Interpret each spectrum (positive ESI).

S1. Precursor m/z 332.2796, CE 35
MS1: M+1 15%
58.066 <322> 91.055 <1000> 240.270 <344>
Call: The ion is C18H38NO4+. Likely class: Fatty Acyls. Elutes at 1.3 min.

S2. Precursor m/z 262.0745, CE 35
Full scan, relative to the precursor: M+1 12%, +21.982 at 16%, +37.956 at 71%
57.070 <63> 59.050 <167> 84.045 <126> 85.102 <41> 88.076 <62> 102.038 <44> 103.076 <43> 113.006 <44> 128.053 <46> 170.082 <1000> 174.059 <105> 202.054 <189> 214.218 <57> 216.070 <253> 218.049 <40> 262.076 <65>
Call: The ion is C10H16NO5S+. Likely class: Carboxylic acids and derivatives. Elutes at 1.3 min.

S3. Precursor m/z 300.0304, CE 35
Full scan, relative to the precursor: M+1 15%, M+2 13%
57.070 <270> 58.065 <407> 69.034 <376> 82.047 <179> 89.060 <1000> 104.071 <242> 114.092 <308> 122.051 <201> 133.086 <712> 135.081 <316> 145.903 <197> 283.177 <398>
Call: The ion is C10H15KNO5S+. Likely class: Carboxylic acids and derivatives. Another ion of the same compound would help confirm this. Elutes at 1.3 min.

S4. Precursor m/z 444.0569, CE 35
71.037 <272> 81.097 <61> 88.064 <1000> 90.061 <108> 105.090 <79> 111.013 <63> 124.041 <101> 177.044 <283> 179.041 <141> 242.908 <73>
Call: Not annotated. Elutes at 2.2 min.

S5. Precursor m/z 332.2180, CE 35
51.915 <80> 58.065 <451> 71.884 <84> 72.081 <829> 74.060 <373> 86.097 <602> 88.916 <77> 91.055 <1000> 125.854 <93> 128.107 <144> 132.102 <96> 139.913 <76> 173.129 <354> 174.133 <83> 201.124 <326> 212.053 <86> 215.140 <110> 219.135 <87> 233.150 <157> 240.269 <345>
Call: C15H30N3O5+; most likely C15H29N3O5 as [M+H]+. No structure assigned. Elutes at 2.8 min.
Chance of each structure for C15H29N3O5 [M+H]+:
  Ile-Thr-Val, CCC(C)C(N)C(=O)NC(C(=O)NC(C(=O)O)C(C)C)C(C)O (0.50)
  Leu-Thr-Val, CC(C)CC(N)C(=O)NC(C(=O)NC(C(=O)O)C(C)C)C(C)O (0.08)
  none of these (0.42)

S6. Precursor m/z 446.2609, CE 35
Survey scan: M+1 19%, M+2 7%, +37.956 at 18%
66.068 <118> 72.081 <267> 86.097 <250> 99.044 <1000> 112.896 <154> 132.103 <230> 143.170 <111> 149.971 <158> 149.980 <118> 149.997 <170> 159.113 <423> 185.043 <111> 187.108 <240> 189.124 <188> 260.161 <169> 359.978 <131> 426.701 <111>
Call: C19H36N5O7+; most likely C19H35N5O7 as [M+H]+. No structure assigned. Elutes at 3.1 min.

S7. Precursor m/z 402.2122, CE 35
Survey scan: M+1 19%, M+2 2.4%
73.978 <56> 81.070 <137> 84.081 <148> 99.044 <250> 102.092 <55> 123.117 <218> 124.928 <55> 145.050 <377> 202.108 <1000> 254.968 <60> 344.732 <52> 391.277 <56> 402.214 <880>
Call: C19H32NO8+; most likely C19H31NO8 as [M+H]+. No structure assigned. Likely class: Carboxylic acids and derivatives. Elutes at 3.1 min.
Chance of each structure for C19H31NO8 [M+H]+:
  CC1(C)CC(OC(=O)CCC(=O)O)CC(C)(C)N1CCOC(=O)CCC(=O)O (in silico) (0.22)
  none of these (0.78)

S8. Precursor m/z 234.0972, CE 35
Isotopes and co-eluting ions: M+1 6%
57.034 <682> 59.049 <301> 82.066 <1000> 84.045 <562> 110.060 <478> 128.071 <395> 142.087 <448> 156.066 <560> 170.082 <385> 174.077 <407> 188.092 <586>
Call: C9H16NO6+; most likely C9H15NO6 as [M+H]+. No structure assigned. Likely class: Carboxylic acids and derivatives. Elutes at 3.2 min.
Chance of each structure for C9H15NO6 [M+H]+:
  COC(=O)C(C)NC(CCC(=O)O)C(=O)O (in silico) (0.15)
  none of these (0.85)

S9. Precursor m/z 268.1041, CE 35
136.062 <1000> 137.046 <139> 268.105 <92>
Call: Adenosine, Nc1ncnc2c1ncn2C1OC(CO)C(O)C1O; C10H13N5O4, [M+H]+. No standard was run. Likely class: Purine nucleosides. Elutes at 4.4 min.
Chance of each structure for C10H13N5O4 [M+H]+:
  Adenosine, Nc1ncnc2c1ncn2C1OC(CO)C(O)C1O (0.92)
  none of these (0.08)

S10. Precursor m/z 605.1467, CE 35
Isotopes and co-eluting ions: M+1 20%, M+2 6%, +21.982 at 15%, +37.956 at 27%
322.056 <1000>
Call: The ion is C20H26KN10O10+. Another ion of the same compound would help confirm this. Elutes at 4.8 min.

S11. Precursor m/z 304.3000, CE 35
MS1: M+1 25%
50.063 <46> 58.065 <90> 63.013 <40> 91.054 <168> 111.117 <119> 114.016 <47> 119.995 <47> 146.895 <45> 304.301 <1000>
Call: The ion is C21H38N+. Likely class: Benzene and substituted derivatives. Elutes at 5.0 min.

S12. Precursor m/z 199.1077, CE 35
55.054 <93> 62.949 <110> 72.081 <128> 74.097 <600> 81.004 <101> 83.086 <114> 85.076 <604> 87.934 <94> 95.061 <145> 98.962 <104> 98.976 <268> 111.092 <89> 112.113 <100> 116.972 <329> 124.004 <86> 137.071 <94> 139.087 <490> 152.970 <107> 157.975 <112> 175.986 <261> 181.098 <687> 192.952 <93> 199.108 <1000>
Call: The ion is C9H15N2O3+. Elutes at 5.6 min.

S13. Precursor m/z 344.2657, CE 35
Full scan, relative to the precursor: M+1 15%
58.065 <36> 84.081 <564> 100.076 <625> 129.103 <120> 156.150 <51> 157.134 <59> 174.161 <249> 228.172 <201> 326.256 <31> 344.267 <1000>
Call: Formula only (level 4): C16H33N5O3, [M+H]+. Elutes at 5.6 min.

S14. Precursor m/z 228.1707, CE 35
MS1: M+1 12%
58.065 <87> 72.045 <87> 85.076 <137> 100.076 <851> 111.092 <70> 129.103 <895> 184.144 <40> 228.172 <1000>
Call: Level 4: C11H22N3O2+. Elutes at 5.7 min.

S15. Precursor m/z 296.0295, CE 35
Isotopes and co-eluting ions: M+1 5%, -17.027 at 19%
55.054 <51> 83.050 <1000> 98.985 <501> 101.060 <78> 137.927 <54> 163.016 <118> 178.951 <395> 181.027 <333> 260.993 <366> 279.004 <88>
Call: C5H16NO9P2+; most likely C5H12O9P2 as [M+NH4]+. No structure assigned. Elutes at 5.8 min.
Chance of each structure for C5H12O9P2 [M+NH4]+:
  3-Methyl-1,2,3,4-tetrahydroxybutane-1,3-cyclic bisphosphate, CC1(CO)OP(=O)(O)OP(=O)(O)OCC1O (0.42)
  O=P(O)(O)OP(=O)(O)OCC1OCCC1O (0.23)
  none of these (0.35)

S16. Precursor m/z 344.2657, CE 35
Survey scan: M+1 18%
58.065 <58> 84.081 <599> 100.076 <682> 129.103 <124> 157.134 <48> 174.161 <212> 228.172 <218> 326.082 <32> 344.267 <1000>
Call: C16H34N5O3+ fits the precursor and fragments; [M+H]+ of C16H33N5O3. Structure not assigned. Elutes at 6.0 min.

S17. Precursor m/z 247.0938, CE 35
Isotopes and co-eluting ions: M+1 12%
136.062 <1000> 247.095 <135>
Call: The ion is C10H11N6O2+. Elutes at 6.2 min.
Chance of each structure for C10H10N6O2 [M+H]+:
  Nc1ncnc2c1ncn2C1CCC(=O)NC1=O (in silico) (0.09)
  O=C1CCC(C(=O)Nc2ncnc3nc[nH]c23)N1 (in silico) (0.06)
  none of these (0.85)

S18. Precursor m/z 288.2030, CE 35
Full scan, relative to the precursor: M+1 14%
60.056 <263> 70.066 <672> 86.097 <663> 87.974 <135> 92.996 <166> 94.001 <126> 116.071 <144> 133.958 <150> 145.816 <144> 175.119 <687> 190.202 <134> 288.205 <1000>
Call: C12H26N5O3+; most likely C12H25N5O3 as [M+H]+. No structure assigned. Likely class: Carboxylic acids and derivatives. Elutes at 6.3 min.

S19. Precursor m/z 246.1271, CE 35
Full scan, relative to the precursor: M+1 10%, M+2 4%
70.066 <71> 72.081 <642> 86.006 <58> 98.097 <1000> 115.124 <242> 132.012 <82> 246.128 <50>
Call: Tentative composition C10H20N3O2S+. Elutes at 6.5 min.

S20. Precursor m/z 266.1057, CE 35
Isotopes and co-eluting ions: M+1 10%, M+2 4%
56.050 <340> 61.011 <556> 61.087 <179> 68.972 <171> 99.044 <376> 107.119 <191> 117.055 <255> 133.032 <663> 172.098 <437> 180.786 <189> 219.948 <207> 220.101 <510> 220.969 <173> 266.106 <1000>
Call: C10H20NO5S+; most likely C10H19NO5S as [M+H]+. No structure assigned. Likely class: Carboxylic acids and derivatives. Elutes at 6.5 min.

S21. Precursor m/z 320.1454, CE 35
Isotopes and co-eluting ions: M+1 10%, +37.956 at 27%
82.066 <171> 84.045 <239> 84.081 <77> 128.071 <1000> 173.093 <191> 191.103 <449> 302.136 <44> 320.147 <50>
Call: The ion is C12H22N3O7+. Likely class: Carboxylic acids and derivatives. Elutes at 6.5 min.

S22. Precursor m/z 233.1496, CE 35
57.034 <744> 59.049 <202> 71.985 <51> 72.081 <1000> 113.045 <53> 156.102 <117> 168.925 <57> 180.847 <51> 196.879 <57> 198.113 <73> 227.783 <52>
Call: The ion is C10H21N2O4+. Elutes at 6.9 min.

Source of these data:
Organism or sample type: Vibrio cholerae
Mass spectrometer: Thermo Fusion Orbitrap
Study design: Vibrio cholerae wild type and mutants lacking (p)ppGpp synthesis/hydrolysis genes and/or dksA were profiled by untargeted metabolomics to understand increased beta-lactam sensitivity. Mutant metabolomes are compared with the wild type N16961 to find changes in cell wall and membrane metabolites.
Strain: N16961 background
Material: bacterial cells
Method: hilic pos
This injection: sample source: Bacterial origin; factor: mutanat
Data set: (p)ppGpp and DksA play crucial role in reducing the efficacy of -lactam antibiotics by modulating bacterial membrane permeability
